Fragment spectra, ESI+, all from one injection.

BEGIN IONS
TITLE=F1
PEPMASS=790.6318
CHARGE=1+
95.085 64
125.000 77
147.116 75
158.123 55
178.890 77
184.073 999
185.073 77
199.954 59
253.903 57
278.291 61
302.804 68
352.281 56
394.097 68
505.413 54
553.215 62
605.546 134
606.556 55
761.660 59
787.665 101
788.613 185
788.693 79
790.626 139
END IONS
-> phosphatidylcholine; PC 36:0; C44H88NO8P; [M+H]+. Only the total of carbons and double bonds is known. It comes off at 12.4 min.

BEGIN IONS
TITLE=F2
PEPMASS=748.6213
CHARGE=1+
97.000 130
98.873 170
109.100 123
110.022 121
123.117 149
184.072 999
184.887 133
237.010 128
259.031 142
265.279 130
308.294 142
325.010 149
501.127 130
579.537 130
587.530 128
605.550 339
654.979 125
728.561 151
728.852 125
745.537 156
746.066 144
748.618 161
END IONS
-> Lipid: PC O-34:0 (C42H86NO7P, [M+H]+). It comes off at 12.5 min.

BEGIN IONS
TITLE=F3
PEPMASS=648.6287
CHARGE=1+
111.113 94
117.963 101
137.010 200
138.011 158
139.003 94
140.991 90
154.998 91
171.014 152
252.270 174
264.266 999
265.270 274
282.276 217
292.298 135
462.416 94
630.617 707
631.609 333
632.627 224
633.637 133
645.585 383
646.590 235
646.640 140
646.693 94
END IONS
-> Head-group and chain ions give ceramide: Cer 18:1;O2/24:1, C42H81NO3, [M+H]+. It comes off at 14.2 min.

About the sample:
Source given for the study: mixed oral bacterial isolates
Acquired on: maXis
Medium: SHI medium with sucrose
Material: biofilm extract
Title: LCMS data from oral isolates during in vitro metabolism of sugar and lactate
